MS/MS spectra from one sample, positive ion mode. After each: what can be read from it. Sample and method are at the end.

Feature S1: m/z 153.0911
strong (>30%): 93.0699 [C7H9+ loss of C2H4O2] 95.0491 [C6H7O+ loss of C3H6O] 107.0855 [C8H11+ loss of CH2O2] 135.0804 [C9H11O+ loss of H2O] 153.0910 [C9H13O2+ precursor]
medium (5-30%): 79.0544 [C6H7+ loss of C3H6O2] 91.0542 [C7H7+ loss of C2H6O2] 111.0804 [C7H11O+ loss of C2H2O]
weak (<5%): 83.0492 109.0648 117.0698 [C9H9+ loss of 2 H2O]
What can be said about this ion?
Composition C9H13O2+; not identified further. Eluted at 3.7 min.

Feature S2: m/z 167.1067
strong (>30%): 109.0648 [C7H9O+ loss of C3H6O]
medium (5-30%): 79.0545 [C6H7+ loss of C4H8O2] 81.0701 [C6H9+ loss of C4H6O2] 84.9598 85.0649 [C5H9O+ loss of C5H6O] 93.0699 [C7H9+ loss of C3H6O2] 107.0855 [C8H11+ loss of C2H4O2] 121.1012 125.0961 [C8H13O+ loss of C2H2O] 131.0856 [C10H11+ loss of 2 H2O] 149.0599 149.0962 [C10H13O+ loss of H2O] 167.1067 [C10H15O2+ precursor]
weak (<5%): 91.0543 95.0492 [C6H7O+ loss of C4H8O] 97.0648 99.0441 102.9704 105.0699 121.0648 123.0805 125.0598 125.0710
What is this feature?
Composition C10H15O2+; not identified further. Eluted at 3.9 min.

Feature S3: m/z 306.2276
strong (>30%): 89.0598 [C4H9O2+] 95.0855 [C7H11+] 97.0648 [C6H9O+] 109.0648 [C7H9O+] 121.1012 123.0804 125.0962 [C8H13O+] 139.1118 [C9H15O+] 143.1067 [C8H15O2+] 163.1119 [C11H15O+] 235.1694 [C15H23O2+ loss of H9NO3] 253.1799 [C15H25O3+ loss of 2 H2O + NH3]
medium (5-30%): 81.0701 [C6H9+] 93.0700 [C7H9+] 95.0492 [C6H7O+] 99.0805 [C6H11O+] 105.0699 [C8H9+] 107.0855 [C8H11+] 109.1012 [C8H13+] 111.0805 [C7H11O+] 113.0598 [C6H9O2+] 115.0754 [C6H11O2+] 119.0856 [C9H11+] 127.0753 [C7H11O2+] 133.1012 [C10H13+] 145.1013 [C11H13+] 147.1168 [C11H15+] 149.0964 [C10H13O+] 159.1169 [C12H15+] 161.0963 [C11H13O+] 169.1225 173.1324 [C13H17+] 175.1484 [C13H19+] 191.1435 [C13H19O+] 217.1589 [C15H21O+ loss of H11NO4] 253.1082
Best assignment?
Likely formula C15H28O5 ([M+NH4]+, ion C15H32NO5+). Eluted at 3.8 min.

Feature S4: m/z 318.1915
strong (>30%): 265.1436 [C15H21O4+ loss of 2 H2O + NH3]
medium (5-30%): 85.0649 [C5H9O+] 93.0700 [C7H9+] 99.0441 [C5H7O2+] 109.0649 [C7H9O+] 137.0961 [C9H13O+] 165.0912 [C10H13O2+] 181.0861 183.1018 [C10H15O3+] 187.1120 [C13H15O+] 205.1224 [C13H17O2+] 219.1382 [C14H19O2+ loss of CH9NO4] 229.1224 [C15H17O2+ loss of H11NO4] 247.1331 [C15H19O3+ loss of H9NO3] 283.1537 [C15H23O5+ loss of H2O + NH3]
weak (<5%): 95.0493 101.0598 [C5H9O2+] 119.0857 121.1013 123.0805 139.0753 149.0962 159.1169 161.0963 167.1068 189.0910 201.1276 207.1015 237.1486 283.1187
What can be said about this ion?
Likely formula C15H24O6 ([M+NH4]+, ion C15H28NO6+). Eluted at 3.7 min.

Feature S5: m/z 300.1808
strong (>30%): 268.1546 [C14H22NO4+ loss of CH4O] 300.1808 [C15H26NO5+ precursor]
medium (5-30%): 208.1335 [C12H18NO2+ loss of C3H8O3] 247.1335 [C15H19O3+ loss of 2 H2O + NH3] 265.1437 [C15H21O4+ loss of H2O + NH3]
weak (<5%): 81.0701 86.0966 [C5H12N+] 87.0441 99.0441 109.0647 116.1073 [C6H14NO+] 136.0395 151.0392 153.0549 162.1280 180.1384 [C11H18NO+] 190.1226 [C12H16NO+] 205.1225 209.1415 218.1179 229.1220 236.1284 247.0957 265.1076 282.1702 [C15H24NO4+ loss of H2O] 283.1176 283.1540
Identity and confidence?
Composition C15H26NO5+; not identified further. Eluted at 3.7 min.

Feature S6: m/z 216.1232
strong (>30%): 181.0859 [C10H13O3+ loss of H2O + NH3]
medium (5-30%): 95.0492 [C6H7O+] 99.0441 [C5H7O2+] 135.0804 [C9H11O+ loss of CH7NO3] 139.0754 [C8H11O2+ loss of C2H7NO2] 153.0911 [C9H13O2+ loss of CH5NO2] 163.0754 [C10H11O2+ loss of 2 H2O + NH3] 199.0965 [C10H15O4+ loss of NH3]
weak (<5%): 93.0699 97.0648 111.0805 [C7H11O+] 141.0546
Best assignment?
Likely formula C10H14O4 ([M+NH4]+, ion C10H18NO4+). Eluted at 3.8 min.

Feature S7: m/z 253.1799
strong (>30%): 89.0598 93.0700 [C7H9+] 95.0492 [C6H7O+] 95.0856 [C7H11+] 97.0649 [C6H9O+] 107.0857 [C8H11+] 109.0649 [C7H9O+] 119.0856 [C9H11+] 121.1012 123.0805 133.1013 [C10H13+] 139.1119 [C9H15O+] 145.1013 149.0963 [C10H13O+] 163.1119 [C11H15O+ loss of C4H10O2] 175.1118 [C12H15O+ loss of C3H10O2] 217.1226
medium (5-30%): 81.0701 [C6H9+] 99.0441 [C5H7O2+] 99.0806 [C6H11O+] 105.0699 [C8H9+] 109.1012 [C8H13+] 111.0805 [C7H11O+] 125.0962 [C8H13O+] 127.0754 [C7H11O2+] 135.0806 [C9H11O+] 135.1169 [C10H15+] 137.0961 [C9H13O+] 147.1170 [C11H15+] 161.0962 165.0910 [C10H13O2+ loss of C5H12O] 181.1223 [C11H17O2+ loss of C4H8O] 207.1003 235.0952 235.1309 235.1684 [C15H23O2+ loss of H2O]
Identity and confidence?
Composition C15H25O3+; not identified further. Eluted at 3.8 min.

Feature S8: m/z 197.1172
strong (>30%): 99.0440 [C5H7O2+ loss of C6H10O] 119.0855 [C9H11+ loss of C2H6O3] 133.1012 [C10H13+ loss of CH2O2 + H2O] 137.0961 [C9H13O+ loss of C2H4O2] 161.0962 [C11H13O+ loss of 2 H2O] 179.1067 [C11H15O2+ loss of H2O] 197.1170 [C11H17O3+ precursor]
medium (5-30%): 79.0544 [C6H7+] 81.0700 [C6H9+] 91.0542 [C7H7+] 93.0699 [C7H9+] 95.0491 [C6H7O+] 95.0855 [C7H11+] 97.0649 105.0699 [C8H9+ loss of C3H8O3] 107.0855 [C8H11+ loss of C3H6O3] 109.0648 [C7H9O+ loss of C4H8O2] 109.1012 [C8H13+ loss of C3H4O3] 111.0804 121.0648 [C8H9O+ loss of C3H8O2] 123.0804 135.1169 [C10H15+ loss of CH2O3] 137.0599 [C8H9O2+ loss of C3H8O] 139.0754 147.1167 151.0755 [C9H11O2+ loss of C2H6O] 151.1118 [C10H15O+ loss of CH2O2] 155.0525 165.0908 179.0713
weak (<5%): 83.0492 [C5H7O+] 125.0598 139.0390 143.0855 [C11H11+ loss of 3 H2O] 148.1244 155.0707
Annotation?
C11H16O3, [M+H]+: Loliolide or an isomer (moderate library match). CC1(C)CC(O)CC2(C)OC(=O)C=C12. Eluted at 3.8 min.

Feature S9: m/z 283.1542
strong (>30%): 99.0441 [C5H7O2+] 247.1331 [C15H19O3+ loss of 2 H2O] 265.1436 [C15H21O4+ loss of H2O] 283.1549 [C15H23O5+ precursor]
medium (5-30%): 93.0700 [C7H9+] 95.0492 [C6H7O+] 95.0856 [C7H11+] 99.0805 [C6H11O+] 101.0599 [C5H9O2+] 105.0700 [C8H9+] 107.0856 [C8H11+] 109.0648 [C7H9O+] 119.0854 [C9H11+] 121.1012 123.0805 125.0598 [C7H9O2+] 127.0754 [C7H11O2+] 135.0805 [C9H11O+] 137.0962 [C9H13O+] 139.0753 [C8H11O2+] 145.1012 [C11H13+] 147.0806 [C10H11O+] 149.0964 [C10H13O+] 159.1169 [C12H15+] 161.0962 [C11H13O+] 165.0911 [C10H13O2+] 177.0912 [C11H13O2+] 183.1019 [C10H15O3+] 187.1118 [C13H15O+ loss of C2H8O4] 189.0910 [C12H13O2+ loss of C3H10O3] 201.1276 [C14H17O+ loss of CH6O4] 205.1224 [C13H17O2+ loss of C2H6O3] 207.1016 [C12H15O3+ loss of C3H8O2] 219.1377 [C14H19O2+ loss of CH2O2 + H2O] 223.1324 [C13H19O3+ loss of C2H4O2] 229.1225 [C15H17O2+ loss of 3 H2O]
What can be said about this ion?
Composition C15H23O5+; not identified further. Eluted at 3.7 min.

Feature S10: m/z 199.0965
strong (>30%): 95.0492 [C6H7O+] 99.0441 [C5H7O2+] 135.0805 [C9H11O+ loss of CH2O2 + H2O] 139.0754 [C8H11O2+ loss of C2H4O2] 163.0754 [C10H11O2+ loss of 2 H2O] 181.0860 [C10H13O3+ loss of H2O]
medium (5-30%): 93.0699 [C7H9+] 97.0648 [C6H9O+] 107.0856 [C8H11+ loss of C2H4O4] 109.0648 [C7H9O+ loss of C3H6O3] 111.0805 [C7H11O+ loss of C3H4O3] 121.0648 [C8H9O+ loss of C2H6O3] 153.0911 [C9H13O2+ loss of CH2O2] 199.0969 [C10H15O4+ precursor]
weak (<5%): 79.0544 [C6H7+] 83.0493 [C5H7O+] 83.0857 91.0542 [C7H7+] 117.0700 121.1011 123.0441 [C7H7O2+ loss of C3H8O2] 123.0805 125.0597 [C7H9O2+ loss of C3H6O2] 125.0960 [C8H13O+ loss of C2H2O3] 141.0546 145.0647 [C10H9O+ loss of 3 H2O] 145.1013 163.1117
Annotation?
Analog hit: Loliolide | CC1(C)CC(O)CC2(C)OC(=O)C=C12 | [M+H]+ | delta +1.9793 | +O -CH2. So [M+H]+ of C10H14O4. The scaffold is a hypothesis. Co-elutes with S6, which gives this ion as a fragment: possibly formed in the source. Eluted at 3.8 min.

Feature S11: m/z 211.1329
strong (>30%): 93.0699 [C7H9+] 95.0492 [C6H7O+] 99.0441 [C5H7O2+] 105.0699 [C8H9+] 109.0649 [C7H9O+] 121.0648 [C8H9O+ loss of C4H10O2] 133.1012 [C10H13+ loss of C2H6O3] 135.0805 [C9H11O+ loss of C3H8O2] 147.1169 [C11H15+ loss of CH2O2 + H2O] 151.1118 [C10H15O+ loss of C2H4O2] 153.0911 [C9H13O2+ loss of C3H6O] 169.0684 175.1118 [C12H15O+ loss of 2 H2O] 193.1222 [C12H17O2+ loss of H2O]
medium (5-30%): 81.0701 [C6H9+] 91.0542 [C7H7+] 95.0855 [C7H11+] 97.0648 [C6H9O+] 105.0335 [C7H5O+] 107.0855 [C8H11+] 109.1013 [C8H13+] 111.0804 [C7H11O+] 119.0856 [C9H11+ loss of C3H8O3] 123.0805 133.0649 [C9H9O+ loss of C3H10O2] 147.0805 [C10H11O+ loss of C2H8O2] 149.0598 [C9H9O2+ loss of C3H10O] 151.0755 [C9H11O2+ loss of C3H8O] 153.0550 [C8H9O3+ loss of C4H10] 157.1013 [C12H13+ loss of 3 H2O] 165.0910 [C10H13O2+ loss of C2H6O] 169.0052 169.1227 [C10H17O2+ loss of C2H2O] 175.0759 193.0857 211.1310 [C12H19O3+ precursor]
Annotation?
Composition C12H19O3+; not identified further. Eluted at 3.8 min.

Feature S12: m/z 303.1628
strong (>30%): 107.0856 [C8H11+] 121.1012 133.1012 [C10H13+] 145.1012 [C11H13+] 147.1169 [C11H15+] 197.0995 [C11H17OS+] 215.1101 [C11H19O2S+ loss of C4H8O2] 217.1589 [C15H21O+ loss of H6O3S] 285.1524 [C15H25O3S+ loss of H2O]
medium (5-30%): 83.0492 [C5H7O+] 91.0213 [C3H7OS+] 93.0699 [C7H9+] 95.0493 [C6H7O+] 95.0856 [C7H11+] 97.0648 [C6H9O+] 105.0700 [C8H9+] 109.0648 [C7H9O+] 109.1014 [C8H13+] 117.0366 [C5H9OS+] 119.0856 [C9H11+] 123.0804 131.0857 [C10H11+] 135.1169 [C10H15+] 148.1247 [C11H16+•] 149.0962 [C10H13O+] 149.1325 [C11H17+] 151.1120 [C10H15O+] 157.1013 [C12H13+] 159.1170 [C12H15+] 163.1120 [C11H15O+] 173.1325 [C13H17+] 195.0840 199.1479 [C15H19+] 235.1693 [C15H23O2+ loss of H4O2S] 267.1404 285.1216
What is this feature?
Formula only (level 4): C15H26O4S, [M+H]+. Eluted at 3.8 min.

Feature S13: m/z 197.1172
strong (>30%): 95.0855 [C7H11+] 119.0856 [C9H11+ loss of C2H6O3] 123.0805 133.1012 [C10H13+ loss of CH2O2 + H2O] 137.0961 [C9H13O+ loss of C2H4O2] 161.0962 [C11H13O+ loss of 2 H2O] 165.0911 179.1067 [C11H15O2+ loss of H2O] 197.1171 [C11H17O3+ precursor]
medium (5-30%): 79.0545 [C6H7+] 81.0701 [C6H9+] 85.0286 [C4H5O2+] 85.0649 [C5H9O+] 91.0542 93.0699 [C7H9+] 95.0492 [C6H7O+] 97.0648 [C6H9O+] 99.0441 [C5H7O2+ loss of C6H10O] 105.0699 [C8H9+ loss of C3H8O3] 107.0855 [C8H11+ loss of C3H6O3] 109.0649 [C7H9O+ loss of C4H8O2] 109.1012 [C8H13+ loss of C3H4O3] 111.0804 [C7H11O+ loss of C4H6O2] 121.0648 [C8H9O+ loss of C3H8O2] 135.1168 [C10H15+ loss of CH2O3] 137.0600 [C8H9O2+ loss of C3H8O] 139.0754 [C8H11O2+ loss of C3H6O] 143.0855 147.0804 151.0755 [C9H11O2+ loss of C2H6O] 151.1118 [C10H15O+ loss of CH2O2] 179.0712
weak (<5%): 109.0285 [C6H5O2+ loss of C5H12O] 123.0443 [C7H7O2+ loss of C4H10O] 139.0392 153.0913 [C9H13O2+ loss of C2H4O]
Annotation?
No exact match. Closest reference: 5-(6-Methyl-6-hydroxyheptyl)furan-2(5H)-one, CC(C)(O)CCCCCC1C=CC(=O)O1 ([M+H-H2O]+ 195.1380), shifted by +1.9793 (+O -CH2). Ion formula C11H17O3+. Treat the relationship as a lead only. Eluted at 3.9 min.

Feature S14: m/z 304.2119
strong (>30%): 95.0856 [C7H11+] 97.0649 [C6H9O+] 99.0442 [C5H7O2+] 107.0856 [C8H11+] 109.0649 [C7H9O+] 111.0805 [C7H11O+] 119.0856 [C9H11+] 121.1012 123.0805 125.0962 [C8H13O+] 133.1013 [C10H13+] 135.0805 [C9H11O+] 137.0961 [C9H13O+] 141.0911 [C8H13O2+] 147.1171 [C11H15+] 149.0963 [C10H13O+] 153.0912 [C9H13O2+] 175.1118 [C12H15O+] 193.1224 [C12H17O2+] 223.1327 [C13H19O3+ loss of C2H11NO2] 233.1536 [C15H21O2+ loss of H9NO3] 251.1282 251.1647 [C15H23O3+ loss of 2 H2O + NH3] 269.1388
medium (5-30%): 81.0701 [C6H9+] 93.0700 [C7H9+] 95.0492 [C6H7O+] 105.0700 [C8H9+] 109.1013 [C8H13+] 113.0598 [C6H9O2+] 127.0753 [C7H11O2+] 145.1012 [C11H13+] 163.1118 [C11H15O+] 167.1066 [C10H15O2+] 179.1067 233.1177
Annotation?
Likely formula C15H26O5 ([M+NH4]+, ion C15H30NO5+). Eluted at 3.8 min.

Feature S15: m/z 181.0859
strong (>30%): 99.0441 135.0805 [C9H11O+ loss of CH2O2] 163.0755 [C10H11O2+ loss of H2O] 181.0856 [C10H13O3+ precursor]
medium (5-30%): 79.0545 [C6H7+] 83.0493 [C5H7O+ loss of C5H6O2] 93.0700 [C7H9+ loss of C3H4O3] 95.0492 [C6H7O+ loss of C4H6O2] 97.0649 [C6H9O+ loss of C4H4O2] 107.0856 [C8H11+ loss of C2H2O3] 109.0649 111.0805 [C7H11O+ loss of C3H2O2] 117.0699 121.0648 [C8H9O+ loss of C2H4O2] 121.1012 123.0441 [C7H7O2+ loss of C3H6O] 123.0804 139.0755 [C8H11O2+ loss of C2H2O] 153.0911 [C9H13O2+ loss of CO]
weak (<5%): 81.0701 [C6H9+] 83.0857 85.0285 91.0543 95.0856 97.0285 105.0699 107.0492 [C7H7O+ loss of C3H6O2] 111.0441 [C6H7O2+ loss of C4H6O] 115.0542 119.0857 135.1165 137.0598 [C8H9O2+ loss of C2H4O] 145.0648 145.1011 163.1115 164.0708
Best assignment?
Level 3: related to the [M+H-H2O]+ ion of 3,4-dihydroxyphenylglycol, OCC(O)c1ccc(O)c(O)c1, with +C2H4 (+28.0313 Da). Ion formula C10H13O3+. The link is tentative. Eluted at 3.9 min.

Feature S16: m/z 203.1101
strong (>30%): 101.0597 [C5H9O2+] 127.0576 [C7H11S+ loss of C3H8O2] 135.1168 [C10H15+ loss of H4O2S] 185.0992 [C10H17OS+ loss of H2O] 203.1095 [C10H19O2S+ precursor]
medium (5-30%): 81.0700 [C6H9+] 83.0493 [C5H7O+] 93.0699 [C7H9+] 95.0855 [C7H11+] 101.0420 [C5H9S+] 105.0699 [C8H9+ loss of C2H10O2S] 107.0855 [C8H11+ loss of C2H8O2S] 109.1012 [C8H13+ loss of C2H6O2S] 123.1168 [C9H15+ loss of CH4O2S] 125.0597 [C7H9O2+ loss of C3H10S] 133.1012 [C10H13+ loss of H6O2S] 167.0889 [C10H15S+ loss of 2 H2O] 168.1101
weak (<5%): 77.0057 79.0545 [C6H7+] 83.0856 [C6H11+] 85.0649 [C5H9O+] 87.0264 91.0542 [C7H7+] 97.0649 [C6H9O+] 109.0651 111.0263 [C6H7S+ loss of C4H12O2] 111.0441 [C6H7O2+ loss of C4H12S] 115.0577 [C6H11S+ loss of C4H8O2] 121.1010 143.0887 145.0682 [C7H13OS+ loss of C3H6O] 153.0547 157.1012 161.0957 175.1115
What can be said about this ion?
Composition C10H19O2S+; not identified further. Eluted at 3.8 min.

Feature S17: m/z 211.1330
strong (>30%): 95.0492 [C6H7O+] 99.0441 [C5H7O2+] 109.0649 [C7H9O+] 135.0805 [C9H11O+ loss of C3H8O2] 175.1118 [C12H15O+ loss of 2 H2O]
medium (5-30%): 81.0700 [C6H9+] 93.0699 [C7H9+] 95.0855 [C7H11+] 105.0699 [C8H9+] 107.0856 [C8H11+] 111.0805 [C7H11O+] 119.0855 [C9H11+ loss of C3H8O3] 121.0648 [C8H9O+ loss of C4H10O2] 123.0804 133.0648 [C9H9O+ loss of C3H10O2] 133.1012 [C10H13+ loss of C2H6O3] 147.0805 [C10H11O+ loss of C2H8O2] 147.1168 [C11H15+ loss of CH2O2 + H2O] 149.0597 [C9H9O2+ loss of C3H10O] 151.0755 [C9H11O2+ loss of C3H8O] 151.1118 [C10H15O+ loss of C2H4O2] 153.0911 [C9H13O2+ loss of C3H6O] 157.1013 [C12H13+ loss of 3 H2O] 165.0911 [C10H13O2+ loss of C2H6O] 169.0052 169.1224 [C10H17O2+ loss of C2H2O] 193.0854 193.1222 [C12H17O2+ loss of H2O] 211.1322 [C12H19O3+ precursor]
weak (<5%): 91.0543 97.0648 105.0335 [C7H5O+] 109.1012 125.0598 131.0856 175.0762
What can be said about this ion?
Composition C12H19O3+; not identified further. Eluted at 3.7 min.

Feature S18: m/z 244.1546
strong (>30%): 168.1020 [C9H14NO2+ loss of C3H8O2] 186.1126 [C9H16NO3+ loss of C3H6O] 191.1067 [C12H15O2+ loss of 2 H2O + NH3] 244.1520 [C12H22NO4+ precursor]
medium (5-30%): 86.0602 97.0285 [C5H5O2+] 98.0965 99.0441 [C5H7O2+] 109.0649 [C7H9O+] 111.0441 [C6H7O2+] 111.0805 [C7H11O+] 114.0915 116.1070 135.0805 [C9H11O+] 140.1071 145.1013 [C11H13+ loss of CH9NO4] 149.0963 [C10H13O+ loss of C2H9NO3] 158.1177 [C8H16NO2+ loss of C4H6O2] 163.0755 [C10H11O2+ loss of C2H11NO2] 163.1120 [C11H15O+ loss of CH7NO3] 167.1068 [C10H15O2+ loss of C2H7NO2] 181.1223 [C11H17O2+ loss of CH5NO2] 191.0705 209.0815 209.1172 [C12H17O3+ loss of H2O + NH3] 226.1438 [C12H20NO3+ loss of H2O] 227.0921 227.1277 [C12H19O4+ loss of NH3]
weak (<5%): 97.0649 [C6H9O+] 107.0856 [C8H11+] 121.1013 123.0807 131.0858 151.0758 [C9H11O2+ loss of C3H11NO2] 173.0962 204.1233
Which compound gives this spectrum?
Composition C12H22NO4+; not identified further. Eluted at 3.7 min.

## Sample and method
Source given for the study: environmental samples
Acquired on: Q Exactive
Study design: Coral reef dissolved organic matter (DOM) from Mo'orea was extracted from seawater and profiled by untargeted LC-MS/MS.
Setting: coral reef, Mo'orea
Material: seawater DOM (PPL extract)
Method: Q Exactive LC-MS/MS, PPL extract
Dataset: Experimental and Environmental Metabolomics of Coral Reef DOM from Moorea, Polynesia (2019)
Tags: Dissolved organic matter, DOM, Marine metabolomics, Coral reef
